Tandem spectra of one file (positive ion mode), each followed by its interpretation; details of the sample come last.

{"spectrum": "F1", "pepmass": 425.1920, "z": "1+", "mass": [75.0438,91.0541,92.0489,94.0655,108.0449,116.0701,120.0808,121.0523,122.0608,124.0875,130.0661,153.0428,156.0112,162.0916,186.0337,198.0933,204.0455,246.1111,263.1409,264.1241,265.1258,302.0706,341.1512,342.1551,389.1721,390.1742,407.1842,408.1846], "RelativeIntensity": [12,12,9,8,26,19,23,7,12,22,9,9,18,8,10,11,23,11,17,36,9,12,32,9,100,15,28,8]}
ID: Likely formula C20H28N2O8 ([M+H]+, ion C20H29N2O8+). Class: Carboxylic acids and derivatives. Estimated probability 0.96. Retention time: 2.7 min.
Peak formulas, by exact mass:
75.0438: C3H7O2+
91.0541: C7H7+
92.0489: C6H6N+
94.0655: C6H8N+
108.0449: C6H6NO+
116.0701: C5H10NO2+
120.0808: C8H10N+
122.0608: C7H8NO+
130.0661: C9H8N+
162.0916: C10H12NO+
264.1241: C14H18NO4+
341.1512: C19H21N2O4+
389.1721: C20H25N2O6+
Chance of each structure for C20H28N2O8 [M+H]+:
O=C(CNC(Cc1ccccc1)C(=O)N1CCCC1C(=O)O)C(O)C(O)C(O)CO (in silico): 0.11
O=C(O)C1CCCN1C(=O)C(Cc1ccccc1)NCC1(O)OC(CO)C(O)C1O (in silico): 0.04
not listed: 0.85

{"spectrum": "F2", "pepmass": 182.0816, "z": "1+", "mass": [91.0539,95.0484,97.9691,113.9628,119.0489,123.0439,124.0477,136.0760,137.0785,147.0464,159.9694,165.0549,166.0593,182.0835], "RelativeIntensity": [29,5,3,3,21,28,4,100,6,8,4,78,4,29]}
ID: Tyrosine, C9H11NO3, [M+H]+, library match (level 2). SMILES NC(Cc1ccc(O)cc1)C(=O)O. Retention time: 0.5 min.
Peak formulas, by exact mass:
91.0539: C7H7+
95.0484: C6H7O+
119.0489: C8H7O+
123.0439: C7H7O2+
136.0760: C8H10NO+
165.0549: C9H9O3+
182.0835: C9H12NO3+ (precursor)

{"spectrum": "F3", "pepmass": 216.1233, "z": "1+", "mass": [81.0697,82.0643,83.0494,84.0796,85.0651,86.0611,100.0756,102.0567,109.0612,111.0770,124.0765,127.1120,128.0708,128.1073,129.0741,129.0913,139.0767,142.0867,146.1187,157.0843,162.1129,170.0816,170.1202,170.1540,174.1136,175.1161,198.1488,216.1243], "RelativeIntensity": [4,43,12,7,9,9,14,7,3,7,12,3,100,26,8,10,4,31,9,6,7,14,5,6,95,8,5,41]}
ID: Composition C10H18NO4+; not identified further. Estimated probability 0.99. Retention time: 2.8 min.
Peak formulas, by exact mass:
81.0697: C6H9+
83.0494: C5H7O+
85.0651: C5H9O+
86.0611: C4H8NO+
100.0756: C5H10NO+
124.0765: C7H10NO+
128.0708: C6H10NO2+
128.1073: C7H14NO+
129.0913: C7H13O2+
142.0867: C7H12NO2+
146.1187: C7H16NO2+
162.1129: C7H16NO3+
170.0816: C8H12NO3+
174.1136: C8H16NO3+
216.1243: C10H18NO4+ (precursor)

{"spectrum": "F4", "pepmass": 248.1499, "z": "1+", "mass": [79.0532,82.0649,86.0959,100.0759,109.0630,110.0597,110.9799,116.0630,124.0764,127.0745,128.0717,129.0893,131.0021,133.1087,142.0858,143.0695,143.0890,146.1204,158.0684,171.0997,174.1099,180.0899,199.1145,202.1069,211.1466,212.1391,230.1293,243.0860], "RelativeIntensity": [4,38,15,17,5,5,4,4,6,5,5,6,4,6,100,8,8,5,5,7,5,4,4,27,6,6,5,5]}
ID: Likely formula C11H21NO5 ([M+H]+, ion C11H22NO5+). Estimated probability 0.92. Retention time: 2.7 min.
Peak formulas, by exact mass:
82.0649: C5H8N+
86.0959: C5H12N+
100.0759: C5H10NO+
110.0597: C6H8NO+
124.0764: C7H10NO+
128.0717: C6H10NO2+
142.0858: C7H12NO2+
202.1069: C9H16NO4+

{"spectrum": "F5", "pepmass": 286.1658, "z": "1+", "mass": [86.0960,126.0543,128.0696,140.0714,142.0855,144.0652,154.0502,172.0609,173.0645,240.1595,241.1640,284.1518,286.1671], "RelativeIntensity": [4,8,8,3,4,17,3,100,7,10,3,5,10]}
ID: Likely formula C14H23NO5 ([M+H]+, ion C14H24NO5+). Class: Carboxylic acids and derivatives. Estimated probability 0.94. Retention time: 2.8 min.
Peak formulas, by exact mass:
126.0543: C6H8NO2+
144.0652: C6H10NO3+
172.0609: C7H10NO4+
240.1595: C13H22NO3+
286.1671: C14H24NO5+ (precursor)

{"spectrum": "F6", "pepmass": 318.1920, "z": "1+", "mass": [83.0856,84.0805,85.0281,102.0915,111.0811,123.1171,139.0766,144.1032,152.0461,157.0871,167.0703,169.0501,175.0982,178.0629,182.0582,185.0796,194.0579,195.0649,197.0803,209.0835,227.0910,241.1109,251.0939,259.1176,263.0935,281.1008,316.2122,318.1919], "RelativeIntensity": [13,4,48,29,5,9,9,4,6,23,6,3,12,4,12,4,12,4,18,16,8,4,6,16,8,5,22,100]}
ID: Lipid: CAR 8:1;O2 (C15H27NO6, [M+H]+). Retention time: 2.7 min.
Peak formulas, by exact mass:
83.0856: C6H11+
84.0805: C5H10N+
85.0281: C4H5O2+
102.0915: C5H12NO+
111.0811: C7H11O+
123.1171: C9H15+
139.0766: C8H11O2+
144.1032: C7H14NO2+
152.0461: C8H8O3+•
157.0871: C8H13O3+
167.0703: C9H11O3+
169.0501: C8H9O4+
259.1176: C12H19O6+
318.1919: C15H28NO6+ (precursor)

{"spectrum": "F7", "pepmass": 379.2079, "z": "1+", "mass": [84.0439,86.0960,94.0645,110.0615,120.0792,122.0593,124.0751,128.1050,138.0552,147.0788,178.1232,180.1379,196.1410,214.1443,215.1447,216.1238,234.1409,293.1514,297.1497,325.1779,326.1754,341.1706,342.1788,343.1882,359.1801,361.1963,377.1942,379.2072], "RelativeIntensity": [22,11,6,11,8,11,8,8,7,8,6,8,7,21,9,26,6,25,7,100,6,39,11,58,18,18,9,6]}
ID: Level 4: C16H30N2O8 | [M+H]+. Retention time: 2.4 min.
Peak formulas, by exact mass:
84.0439: C4H6NO+
86.0960: C5H12N+
94.0645: C6H8N+
122.0593: C7H8NO+
124.0751: C7H10NO+
138.0552: C7H8NO2+
178.1232: C11H16NO+
180.1379: C11H18NO+
214.1443: C11H20NO3+
216.1238: C10H18NO4+
293.1514: C15H21N2O4+
325.1779: C16H25N2O5+
342.1788: C16H26N2O6+•
343.1882: C16H27N2O6+
361.1963: C16H29N2O7+
379.2072: C16H31N2O8+ (precursor)

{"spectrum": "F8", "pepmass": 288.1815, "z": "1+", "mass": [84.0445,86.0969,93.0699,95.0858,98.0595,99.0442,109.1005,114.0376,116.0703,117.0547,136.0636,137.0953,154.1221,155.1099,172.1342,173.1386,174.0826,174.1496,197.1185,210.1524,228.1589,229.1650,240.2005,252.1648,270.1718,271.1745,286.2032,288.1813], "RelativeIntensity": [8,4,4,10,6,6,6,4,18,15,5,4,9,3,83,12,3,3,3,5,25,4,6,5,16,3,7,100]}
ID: Composition C14H26NO5+; not identified further. Estimated probability 0.99. Retention time: 2.9 min.
Peak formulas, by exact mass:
84.0445: C4H6NO+
86.0969: C5H12N+
93.0699: C7H9+
95.0858: C7H11+
98.0595: C5H8NO+
99.0442: C5H7O2+
109.1005: C8H13+
116.0703: C5H10NO2+
117.0547: C5H9O3+
154.1221: C9H16NO+
172.1342: C9H18NO2+
174.1496: C9H20NO2+
197.1185: C11H17O3+
228.1589: C12H22NO3+
288.1813: C14H26NO5+ (precursor)

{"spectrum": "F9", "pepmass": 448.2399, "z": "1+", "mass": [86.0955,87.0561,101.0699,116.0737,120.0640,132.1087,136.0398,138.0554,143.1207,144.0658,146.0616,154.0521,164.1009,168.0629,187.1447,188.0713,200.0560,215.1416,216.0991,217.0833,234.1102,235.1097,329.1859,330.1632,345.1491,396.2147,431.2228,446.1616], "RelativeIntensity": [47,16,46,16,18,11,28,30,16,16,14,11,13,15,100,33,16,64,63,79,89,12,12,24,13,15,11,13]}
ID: Likely formula C18H33N5O8 ([M+H]+, ion C18H34N5O8+). Class: Polypeptides. Estimated probability 0.91. Retention time: 2.5 min.
Peak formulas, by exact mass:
87.0561: C3H7N2O+
136.0398: C7H6NO2+
138.0554: C7H8NO2+
144.0658: C6H10NO3+
154.0521: C10H6N2+•
187.1447: C9H19N2O2+
188.0713: C11H10NO2+
200.0560: C8H10NO5+
215.1416: C13H17N3+•
216.0991: C8H14N3O4+
217.0833: C8H13N2O5+
329.1859: C17H23N5O2+•
330.1632: C9H24N5O8+
Chance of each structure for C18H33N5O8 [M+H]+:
CCC(C)C(NC(=O)C(N)C(C)O)C(=O)NC(CC(N)=O)C(=O)NC(C(=O)O)C(C)O (in silico): 0.07
CC(C)CC(NC(=O)C(N)C(C)O)C(=O)NC(CC(N)=O)C(=O)NC(C(=O)O)C(C)O (in silico): 0.04
not listed: 0.89

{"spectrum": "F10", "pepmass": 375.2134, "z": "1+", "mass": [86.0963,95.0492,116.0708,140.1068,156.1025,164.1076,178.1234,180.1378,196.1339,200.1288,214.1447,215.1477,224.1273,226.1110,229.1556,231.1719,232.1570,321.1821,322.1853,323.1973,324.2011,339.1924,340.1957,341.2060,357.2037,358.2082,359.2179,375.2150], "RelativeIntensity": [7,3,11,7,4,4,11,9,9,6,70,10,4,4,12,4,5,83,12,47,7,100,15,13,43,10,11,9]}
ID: Likely formula C17H30N2O7 ([M+H]+, ion C17H31N2O7+). Estimated probability 0.80. Retention time: 2.7 min.
Peak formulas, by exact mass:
86.0963: C5H12N+
116.0708: C5H10NO2+
140.1068: C8H14NO+
178.1234: C11H16NO+
180.1378: C11H18NO+
196.1339: C11H18NO2+
200.1288: C10H18NO3+
214.1447: C11H20NO3+
229.1556: C11H21N2O3+
321.1821: C17H25N2O4+
339.1924: C17H27N2O5+
357.2037: C17H29N2O6+
375.2150: C17H31N2O7+ (precursor)

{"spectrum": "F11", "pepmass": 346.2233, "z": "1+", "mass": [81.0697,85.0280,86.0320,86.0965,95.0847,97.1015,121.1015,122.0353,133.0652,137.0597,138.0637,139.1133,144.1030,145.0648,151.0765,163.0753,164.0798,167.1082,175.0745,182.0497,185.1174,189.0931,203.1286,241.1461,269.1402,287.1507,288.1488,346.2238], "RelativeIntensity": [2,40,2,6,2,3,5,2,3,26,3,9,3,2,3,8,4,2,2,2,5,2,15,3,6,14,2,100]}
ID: acylcarnitine; CAR 10:1;O2; C17H31NO6; [M+H]+. The places of the oxygens and of any double bond are not determined. Retention time: 2.9 min.
Peak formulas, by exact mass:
81.0697: C6H9+
85.0280: C4H5O2+
86.0965: C5H12N+
97.1015: C7H13+
121.1015: C9H13+
133.0652: C9H9O+
137.0597: C8H9O2+
144.1030: C7H14NO2+
145.0648: C10H9O+
151.0765: C9H11O2+
163.0753: C10H11O2+
185.1174: C10H17O3+
203.1286: C10H19O4+
287.1507: C14H23O6+
346.2238: C17H32NO6+ (precursor)

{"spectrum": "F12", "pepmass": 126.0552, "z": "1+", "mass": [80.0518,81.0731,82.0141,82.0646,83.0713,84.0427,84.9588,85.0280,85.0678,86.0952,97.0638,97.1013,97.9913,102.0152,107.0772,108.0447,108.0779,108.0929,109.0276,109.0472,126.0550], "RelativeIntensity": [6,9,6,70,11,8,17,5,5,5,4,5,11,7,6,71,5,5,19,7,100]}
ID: Composition C6H8NO2+; not identified further. Possibly formed in the source. Estimated probability 0.90. Retention time: 2.8 min.
Peak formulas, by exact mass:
82.0646: C5H8N+
85.0280: C4H5O2+
108.0447: C6H6NO+
126.0550: C6H8NO2+ (precursor)

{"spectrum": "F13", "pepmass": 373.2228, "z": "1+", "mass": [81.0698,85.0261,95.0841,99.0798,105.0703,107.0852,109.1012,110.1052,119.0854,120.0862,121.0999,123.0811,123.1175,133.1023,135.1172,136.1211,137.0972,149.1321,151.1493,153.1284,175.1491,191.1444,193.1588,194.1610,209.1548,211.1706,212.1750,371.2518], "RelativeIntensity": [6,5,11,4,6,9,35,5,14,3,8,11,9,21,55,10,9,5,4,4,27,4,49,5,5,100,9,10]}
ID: [M+H]+ of C19H32O7; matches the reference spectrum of CC1=C(CCC(C)OC2OC(CO)C(O)C(O)C2O)C(C)(C)CC(=O)C1. Alternative with the same formula: 3,5,5-Trimethyl-4-[3-(beta-D-glucopyranosyloxy)butyl]-2-cyclohexene-1-one (CC1=CC(=O)CC(C)(C)C1CCC(C)OC1OC(CO)C(O)C(O)C1O). Retention time: 2.9 min.
Peak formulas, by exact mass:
81.0698: C6H9+
105.0703: C8H9+
107.0852: C8H11+
109.1012: C8H13+
119.0854: C9H11+
123.0811: C8H11O+
123.1175: C9H15+
133.1023: C10H13+
135.1172: C10H15+
137.0972: C9H13O+
149.1321: C11H17+
151.1493: C11H19+
153.1284: C10H17O+
175.1491: C13H19+
193.1588: C13H21O+
211.1706: C13H23O2+

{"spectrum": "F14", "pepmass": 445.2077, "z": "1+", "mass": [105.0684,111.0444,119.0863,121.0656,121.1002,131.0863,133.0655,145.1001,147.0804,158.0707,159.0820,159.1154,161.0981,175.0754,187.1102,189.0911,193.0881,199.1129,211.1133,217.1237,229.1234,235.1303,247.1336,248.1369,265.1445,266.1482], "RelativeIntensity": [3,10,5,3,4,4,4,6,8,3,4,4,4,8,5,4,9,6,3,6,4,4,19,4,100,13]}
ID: C21H32O10, [M+H]+, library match (level 2). SMILES CC(C=CC1(O)C2(C)COC1(C)CC(OC1OC(CO)C(O)C(O)C1O)C2)=CC(=O)O Isomers are not excluded. Retention time: 2.7 min.
Peak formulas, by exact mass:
111.0444: C6H7O2+
119.0863: C9H11+
121.0656: C8H9O+
131.0863: C10H11+
133.0655: C9H9O+
147.0804: C10H11O+
175.0754: C11H11O2+
189.0911: C12H13O2+
199.1129: C14H15O+
217.1237: C14H17O2+
229.1234: C15H17O2+
247.1336: C15H19O3+
265.1445: C15H21O4+

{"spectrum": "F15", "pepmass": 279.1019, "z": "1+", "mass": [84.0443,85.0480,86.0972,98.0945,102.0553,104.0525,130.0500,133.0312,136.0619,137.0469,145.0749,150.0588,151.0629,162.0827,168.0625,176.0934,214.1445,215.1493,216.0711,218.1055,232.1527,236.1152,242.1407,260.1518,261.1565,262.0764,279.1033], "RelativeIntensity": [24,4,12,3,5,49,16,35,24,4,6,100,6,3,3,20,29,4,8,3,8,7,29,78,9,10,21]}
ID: [M+H]+ of C10H18N2O5S: gamma-Glutamylmethionine, CSCCC(NC(=O)CCC(N)C(=O)O)C(=O)O, or an isomer much like it. Class: Carboxylic acids and derivatives. Estimated probability 0.90. Retention time: 1.1 min.
Peak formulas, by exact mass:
84.0443: C4H6NO+
86.0972: C5H12N+
102.0553: C4H8NO2+
104.0525: C4H10NS+
130.0500: C5H8NO3+
133.0312: C5H9O2S+
150.0588: C5H12NO2S+
279.1033: C10H19N2O5S+ (precursor)
Chance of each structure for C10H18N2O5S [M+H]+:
gamma-Glutamylmethionine, CSCCC(NC(=O)CCC(N)C(=O)O)C(=O)O: 0.43
not listed: 0.57

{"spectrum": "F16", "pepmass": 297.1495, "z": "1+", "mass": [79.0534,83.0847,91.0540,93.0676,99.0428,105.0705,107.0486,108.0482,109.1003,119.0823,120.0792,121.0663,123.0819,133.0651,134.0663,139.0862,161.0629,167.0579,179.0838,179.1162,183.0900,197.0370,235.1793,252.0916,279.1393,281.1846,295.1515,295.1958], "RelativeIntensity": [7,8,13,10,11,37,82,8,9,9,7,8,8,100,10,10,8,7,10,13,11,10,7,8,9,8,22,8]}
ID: Composition C19H21O3+; not identified further. Estimated probability 1.00. Retention time: 3.0 min.
Peak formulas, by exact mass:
79.0534: C6H7+
91.0540: C7H7+
105.0705: C8H9+
107.0486: C7H7O+
133.0651: C9H9O+
279.1393: C19H19O2+

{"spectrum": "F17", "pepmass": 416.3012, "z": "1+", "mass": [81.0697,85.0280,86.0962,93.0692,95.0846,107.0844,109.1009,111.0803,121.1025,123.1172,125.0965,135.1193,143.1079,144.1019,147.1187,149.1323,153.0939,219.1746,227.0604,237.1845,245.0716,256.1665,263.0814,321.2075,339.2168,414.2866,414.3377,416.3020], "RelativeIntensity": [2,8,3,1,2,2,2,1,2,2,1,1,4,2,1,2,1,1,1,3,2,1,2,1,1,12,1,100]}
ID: CAR 15:1;O2, C22H41NO6, [M+H]+; acylcarnitine by its class-specific fragments. The places of the oxygens and of any double bond are not determined. Retention time: 3.0 min.
Peak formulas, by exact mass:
81.0697: C6H9+
85.0280: C4H5O2+
86.0962: C5H12N+
93.0692: C7H9+
109.1009: C8H13+
111.0803: C7H11O+
123.1172: C9H15+
125.0965: C8H13O+
143.1079: C8H15O2+
144.1019: C7H14NO2+
149.1323: C11H17+
219.1746: C15H23O+
237.1845: C15H25O2+
321.2075: C19H29O4+
339.2168: C19H31O5+
416.3020: C22H42NO6+ (precursor)

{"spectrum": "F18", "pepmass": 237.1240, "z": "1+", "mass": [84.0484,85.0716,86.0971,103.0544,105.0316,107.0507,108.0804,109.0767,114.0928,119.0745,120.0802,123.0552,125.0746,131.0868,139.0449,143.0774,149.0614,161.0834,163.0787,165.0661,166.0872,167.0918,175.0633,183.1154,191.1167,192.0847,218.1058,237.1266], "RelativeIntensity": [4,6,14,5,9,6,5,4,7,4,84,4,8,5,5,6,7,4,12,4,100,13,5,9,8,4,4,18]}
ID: Likely formula C12H16N2O3 ([M+H]+, ion C12H17N2O3+). Class: Carboxylic acids and derivatives. Estimated probability 0.94. Retention time: 2.5 min.
Peak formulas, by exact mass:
86.0971: C5H12N+
103.0544: C8H7+
108.0804: C7H10N+
109.0767: C6H9N2+
120.0802: C8H10N+
165.0661: C8H9N2O2+
166.0872: C9H12NO2+
237.1266: C12H17N2O3+ (precursor)
Chance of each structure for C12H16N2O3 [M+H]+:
Ala-phe, CC(N)C(=O)NC(Cc1ccccc1)C(=O)O: 0.35
beta-Ala-Phe, NCCC(=O)NC(Cc1ccccc1)C(=O)O: 0.25
not listed: 0.40

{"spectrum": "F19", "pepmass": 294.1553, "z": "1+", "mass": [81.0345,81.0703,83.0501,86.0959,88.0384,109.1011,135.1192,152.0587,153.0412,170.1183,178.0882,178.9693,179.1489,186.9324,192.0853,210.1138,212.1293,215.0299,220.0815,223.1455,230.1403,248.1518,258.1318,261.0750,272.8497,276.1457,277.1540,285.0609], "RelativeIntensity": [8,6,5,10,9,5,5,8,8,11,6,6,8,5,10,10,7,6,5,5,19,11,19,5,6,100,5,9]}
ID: Composition C12H24NO7+; not identified further. Estimated probability 0.99. Retention time: 1.3 min.
Peak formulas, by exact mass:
81.0345: C5H5O+
81.0703: C6H9+
83.0501: C5H7O+
86.0959: C5H12N+
109.1011: C8H13+
170.1183: C9H16NO2+
210.1138: C11H16NO3+
212.1293: C11H18NO3+
220.0815: C8H14NO6+
276.1457: C12H22NO6+

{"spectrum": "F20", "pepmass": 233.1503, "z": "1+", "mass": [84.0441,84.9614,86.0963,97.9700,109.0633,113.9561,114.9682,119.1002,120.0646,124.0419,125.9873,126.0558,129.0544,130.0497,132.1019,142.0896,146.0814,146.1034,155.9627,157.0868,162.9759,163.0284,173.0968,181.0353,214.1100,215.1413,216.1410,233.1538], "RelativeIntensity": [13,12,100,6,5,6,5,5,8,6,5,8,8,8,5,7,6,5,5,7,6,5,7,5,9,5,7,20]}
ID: Composition C10H21N2O4+; not identified further. Class: Carboxylic acids and derivatives. Estimated probability 0.95. Retention time: 0.6 min.
Peak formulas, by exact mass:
84.0441: C4H6NO+
86.0963: C5H12N+
126.0558: C6H8NO2+
129.0544: C6H9O3+
130.0497: C5H8NO3+
132.1019: C6H14NO2+
146.0814: C6H12NO3+
157.0868: C8H13O3+

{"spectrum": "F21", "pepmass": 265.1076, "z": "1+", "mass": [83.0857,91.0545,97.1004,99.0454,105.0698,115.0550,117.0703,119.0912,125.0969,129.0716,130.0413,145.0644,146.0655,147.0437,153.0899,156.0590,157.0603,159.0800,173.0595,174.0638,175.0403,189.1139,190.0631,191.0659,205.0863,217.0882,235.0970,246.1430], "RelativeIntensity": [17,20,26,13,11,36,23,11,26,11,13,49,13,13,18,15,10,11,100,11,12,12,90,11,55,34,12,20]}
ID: Composition C14H17O5+; not identified further. Estimated probability 0.98. Retention time: 2.9 min.
Peak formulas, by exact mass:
83.0857: C6H11+
91.0545: C7H7+
97.1004: C7H13+
105.0698: C8H9+
115.0550: C9H7+
117.0703: C9H9+
125.0969: C8H13O+
130.0413: C9H6O+•
145.0644: C10H9O+
147.0437: C9H7O2+
159.0800: C11H11O+
173.0595: C11H9O2+
175.0403: C10H7O3+
190.0631: C11H10O3+•
205.0863: C12H13O3+
235.0970: C13H15O4+

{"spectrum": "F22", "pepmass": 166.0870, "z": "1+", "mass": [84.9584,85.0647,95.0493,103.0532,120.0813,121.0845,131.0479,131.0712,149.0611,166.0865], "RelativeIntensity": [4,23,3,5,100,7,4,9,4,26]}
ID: Likely formula C9H11NO2 ([M+H]+, ion C9H12NO2+). Estimated probability 1.00. Retention time: 0.9 min.
Peak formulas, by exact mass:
85.0647: C5H9O+
120.0813: C8H10N+
166.0865: C9H12NO2+ (precursor)

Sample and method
Source: Homo sapiens
MS platform: maXis
Clinical group: rotavirus vaccine non-responder
Material: stool
Extract: ethanol extraction
Recent antibiotic use: <1 month
Data set: CMI - UVA Fecal Metabolomics 10.11.2018
